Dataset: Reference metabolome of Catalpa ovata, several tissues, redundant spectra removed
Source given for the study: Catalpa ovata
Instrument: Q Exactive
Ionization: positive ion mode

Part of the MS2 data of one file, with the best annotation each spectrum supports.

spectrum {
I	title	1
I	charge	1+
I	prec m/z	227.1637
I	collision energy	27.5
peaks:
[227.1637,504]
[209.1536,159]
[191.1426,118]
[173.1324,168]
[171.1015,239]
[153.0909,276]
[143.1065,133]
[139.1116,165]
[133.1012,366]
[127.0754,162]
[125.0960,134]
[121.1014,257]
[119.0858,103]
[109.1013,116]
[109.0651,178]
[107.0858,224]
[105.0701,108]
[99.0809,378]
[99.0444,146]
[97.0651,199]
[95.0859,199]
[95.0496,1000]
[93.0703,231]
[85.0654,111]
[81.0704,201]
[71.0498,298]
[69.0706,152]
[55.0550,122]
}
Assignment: Likely formula C13H22O3 ([M+H]+, ion C13H23O3+).
Assigned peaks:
  m/z 55.0550 C4H7+
  m/z 69.0706 C5H9+
  m/z 71.0498 C4H7O+
  m/z 81.0704 C6H9+
  m/z 85.0654 C5H9O+
  m/z 93.0703 C7H9+
  m/z 95.0496 C6H7O+
  m/z 95.0859 C7H11+
  m/z 97.0651 C6H9O+
  m/z 99.0444 C5H7O2+
  m/z 99.0809 C6H11O+
  m/z 105.0701 C8H9+
  m/z 107.0858 C8H11+
  m/z 109.0651 C7H9O+
  m/z 109.1013 C8H13+
  m/z 119.0858 C9H11+
  m/z 121.1014 C9H13+
  m/z 125.0960 C8H13O+
  m/z 127.0754 C7H11O2+
  m/z 133.1012 C10H13+
  m/z 139.1116 C9H15O+
  m/z 143.1065 C8H15O2+
  m/z 153.0909 C9H13O2+
  m/z 171.1015 C9H15O3+
  m/z 173.1324 C13H17+
  m/z 191.1426 C13H19O+
  m/z 209.1536 C13H21O2+
  m/z 227.1637 C13H23O3+ (precursor)

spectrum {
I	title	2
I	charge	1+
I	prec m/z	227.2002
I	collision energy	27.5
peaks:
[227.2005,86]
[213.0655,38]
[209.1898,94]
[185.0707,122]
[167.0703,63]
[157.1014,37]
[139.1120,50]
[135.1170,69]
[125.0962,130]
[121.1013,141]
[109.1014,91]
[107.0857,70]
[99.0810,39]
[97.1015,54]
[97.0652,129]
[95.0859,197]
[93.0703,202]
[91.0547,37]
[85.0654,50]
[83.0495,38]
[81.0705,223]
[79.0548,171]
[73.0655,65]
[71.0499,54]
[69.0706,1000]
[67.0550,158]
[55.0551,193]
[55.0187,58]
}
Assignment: Ion formula C14H27O2+; adduct and structure open. Likely class: Fatty Acyls.
Assigned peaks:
  m/z 55.0187 C3H3O+
  m/z 55.0551 C4H7+
  m/z 67.0550 C5H7+
  m/z 69.0706 C5H9+
  m/z 71.0499 C4H7O+
  m/z 73.0655 C4H9O+
  m/z 79.0548 C6H7+
  m/z 81.0705 C6H9+
  m/z 85.0654 C5H9O+
  m/z 93.0703 C7H9+
  m/z 95.0859 C7H11+
  m/z 97.0652 C6H9O+
  m/z 97.1015 C7H13+
  m/z 107.0857 C8H11+
  m/z 109.1014 C8H13+
  m/z 121.1013 C9H13+
  m/z 125.0962 C8H13O+
  m/z 139.1120 C9H15O+
  m/z 209.1898 C14H25O+
  m/z 227.2005 C14H27O2+ (precursor)

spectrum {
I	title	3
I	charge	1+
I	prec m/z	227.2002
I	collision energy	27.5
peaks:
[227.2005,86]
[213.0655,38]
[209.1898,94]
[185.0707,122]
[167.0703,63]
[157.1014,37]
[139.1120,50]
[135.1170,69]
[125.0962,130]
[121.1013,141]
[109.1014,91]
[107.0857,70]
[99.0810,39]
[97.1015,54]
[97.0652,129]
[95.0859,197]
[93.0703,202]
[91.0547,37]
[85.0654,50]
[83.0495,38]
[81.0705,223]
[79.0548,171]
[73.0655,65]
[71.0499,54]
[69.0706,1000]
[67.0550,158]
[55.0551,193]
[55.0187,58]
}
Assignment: Ion formula C14H27O2+; adduct and structure open.
Assigned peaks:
  m/z 55.0187 C3H3O+
  m/z 55.0551 C4H7+
  m/z 67.0550 C5H7+
  m/z 69.0706 C5H9+
  m/z 71.0499 C4H7O+
  m/z 73.0655 C4H9O+
  m/z 79.0548 C6H7+
  m/z 81.0705 C6H9+
  m/z 85.0654 C5H9O+
  m/z 93.0703 C7H9+
  m/z 95.0859 C7H11+
  m/z 97.0652 C6H9O+
  m/z 97.1015 C7H13+
  m/z 107.0857 C8H11+
  m/z 109.1014 C8H13+
  m/z 121.1013 C9H13+
  m/z 125.0962 C8H13O+
  m/z 139.1120 C9H15O+
  m/z 209.1898 C14H25O+
  m/z 227.2005 C14H27O2+ (precursor)

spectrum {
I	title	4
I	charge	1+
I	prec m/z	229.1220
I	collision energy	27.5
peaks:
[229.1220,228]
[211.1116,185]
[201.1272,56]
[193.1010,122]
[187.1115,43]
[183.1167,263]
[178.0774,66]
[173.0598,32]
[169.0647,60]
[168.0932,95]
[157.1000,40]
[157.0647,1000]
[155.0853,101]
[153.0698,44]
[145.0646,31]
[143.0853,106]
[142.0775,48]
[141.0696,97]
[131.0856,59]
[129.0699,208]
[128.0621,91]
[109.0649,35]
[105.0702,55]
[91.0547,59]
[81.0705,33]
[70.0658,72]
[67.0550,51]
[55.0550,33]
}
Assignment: Ion formula C15H17O2+; adduct and structure open.
Assigned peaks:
  m/z 67.0550 C5H7+
  m/z 91.0547 C7H7+
  m/z 105.0702 C8H9+
  m/z 129.0699 C10H9+
  m/z 131.0856 C10H11+
  m/z 141.0696 C11H9+
  m/z 143.0853 C11H11+
  m/z 153.0698 C12H9+
  m/z 155.0853 C12H11+
  m/z 157.0647 C11H9O+
  m/z 169.0647 C12H9O+
  m/z 183.1167 C14H15+
  m/z 187.1115 C13H15O+
  m/z 193.1010 C15H13+
  m/z 201.1272 C14H17O+
  m/z 211.1116 C15H15O+
  m/z 229.1220 C15H17O2+ (precursor)

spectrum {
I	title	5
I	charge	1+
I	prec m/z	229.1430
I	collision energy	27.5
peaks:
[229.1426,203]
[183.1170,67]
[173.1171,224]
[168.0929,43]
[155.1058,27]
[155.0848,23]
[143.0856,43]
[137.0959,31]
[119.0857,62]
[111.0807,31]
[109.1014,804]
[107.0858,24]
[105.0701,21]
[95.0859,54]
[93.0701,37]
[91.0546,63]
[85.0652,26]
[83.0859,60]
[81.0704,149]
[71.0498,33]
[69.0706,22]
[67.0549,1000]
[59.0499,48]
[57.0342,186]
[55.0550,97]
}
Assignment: Likely formula C12H20O4 ([M+H]+, ion C12H21O4+).
Assigned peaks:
  m/z 55.0550 C4H7+
  m/z 57.0342 C3H5O+
  m/z 59.0499 C3H7O+
  m/z 67.0549 C5H7+
  m/z 81.0704 C6H9+
  m/z 83.0859 C6H11+
  m/z 91.0546 C7H7+
  m/z 95.0859 C7H11+
  m/z 109.1014 C8H13+
  m/z 119.0857 C9H11+
  m/z 143.0856 C11H11+
  m/z 173.1171 C9H17O3+
  m/z 229.1426 C12H21O4+ (precursor)
